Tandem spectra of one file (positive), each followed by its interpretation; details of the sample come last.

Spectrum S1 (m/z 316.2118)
81.070 10 C6H9+
84.081 10 C5H10N+
85.065 2
95.086 2
99.044 5 C5H7O2+
102.091 100 C5H12NO+
115.039 7 C5H7O3+
123.117 19 C9H15+
128.107 5 C7H14NO+
159.065 7 C7H11O4+
176.091 4 C7H14NO4+
184.169 2
216.122 19 C10H18NO4+
316.211 62 C16H30NO5+ precursor
Identity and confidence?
Likely formula C16H29NO5 ([M+H]+, ion C16H30NO5+). RT = 36 s.
Possible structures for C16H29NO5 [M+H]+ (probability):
COC(=O)CCC(=O)OCCN1C(C)(C)CC(O)CC1(C)C 11%
CC1(C)CC(OC(=O)CCCC(=O)O)CC(C)(C)N1CCO (in silico) 3%
COC(=O)CCC(=O)OC1CC(C)(C)N(CCO)C(C)(C)C1 (in silico) 3%
not listed 83%

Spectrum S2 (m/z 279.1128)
87.950 4
92.049 5 C6H6N+
111.034 3
120.044 34 C7H6NO+
130.065 12 C9H8N+
132.044 5 C8H6NO+
134.060 24 C8H8NO+
146.060 100 C9H8NO+
149.023 11
158.060 46 C10H8NO+
186.055 5 C11H8NO2+ (loss of C6H7N)
197.018 9
209.107 5 C14H13N2+ (loss of C3H2O2)
223.123 4 C15H15N2+ (loss of C2O2)
225.101 4
237.102 6 C15H13N2O+ (loss of C2H2O)
251.117 7
261.101 13
261.265 4
279.112 67 C17H15N2O2+ precursor
Identity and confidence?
Likely formula C17H14N2O2 ([M+H]+, ion C17H15N2O2+). RT = 36 s.
Possible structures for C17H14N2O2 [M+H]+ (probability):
O=C1Nc2ccccc2C1CC1C(=O)Nc2ccccc21 (in silico) 8%
Nc1ccc2c(c1)C(=O)C1CC2C(=O)c2cc(N)ccc21 5%
not listed 87%

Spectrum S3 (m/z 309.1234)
53.049 2
118.065 11 C8H8N+
130.065 8 C9H8N+
132.080 5 C9H10N+
133.052 3
134.060 12 C8H8NO+
146.060 100 C9H8NO+
158.060 14 C10H8NO+
159.067 6
160.075 25 C10H10NO+
164.070 3
188.070 21 C11H10NO2+
229.024 2
247.122 5 C17H15N2+ (loss of CH2O3)
263.080 3
263.118 3
268.034 11
273.102 7 C18H13N2O+ (loss of 2 H2O)
279.111 2
291.112 6
303.694 2
309.122 2 C18H17N2O3+ precursor
Identity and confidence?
Likely formula C18H16N2O3 ([M+H]+, ion C18H17N2O3+). RT = 36 s.
Possible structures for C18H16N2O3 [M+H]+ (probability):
2-[2-(5-hydroxy-1H-indol-3-yl)ethyl]isoindole-1,3-diol, Oc1ccc2[nH]cc(CCn3c(O)c4ccccc4c3O)c2c1 15%
not listed 85%

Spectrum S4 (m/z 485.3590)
53.928 2
53.929 2
81.070 3 C6H9+
84.080 6 C5H10N+
89.959 1
102.091 56 C5H12NO+
123.116 5 C9H15+
128.107 5 C7H14NO+
162.075 2
184.169 36 C11H22NO+
202.107 4 C9H16NO4+
284.007 2
289.096 2
302.195 7
322.126 2
345.237 2
385.268 4
444.086 2
485.357 100 C26H49N2O6+ precursor
Which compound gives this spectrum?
Likely formula C26H48N2O6 ([M+H]+, ion C26H49N2O6+). RT = 38 s.
Possible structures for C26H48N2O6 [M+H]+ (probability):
CC1(C)CC(OC(=O)CCC(=O)OC2CC(C)(C)N(CCO)C(C)(C)C2)CC(C)(C)N1CCO 49%
CCON1C(C)(C)CC(OC(=O)CCC(=O)OC2CC(C)(C)N(OCC)C(C)(C)C2)CC1(C)C 5%
not listed 46%

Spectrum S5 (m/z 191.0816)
91.054 14 C7H7+
116.049 12 C8H6N+ (loss of C2H5NO2)
117.057 3
118.065 34 C8H8N+ (loss of C2H3NO2)
127.168 1
145.076 26 C9H9N2+ (loss of CH2O2)
173.071 20 C10H9N2O+ (loss of H2O)
191.081 100 C10H11N2O2+ precursor
What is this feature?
Ion formula C10H11N2O2+; adduct and structure open. RT = 38 s

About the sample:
Instrument: Thermo Fusion
Run type: standard
Material: metabolite standards
Method: positive ion mode
Study: THSTI Mass Spectral Library for Metabolomics
MassIVE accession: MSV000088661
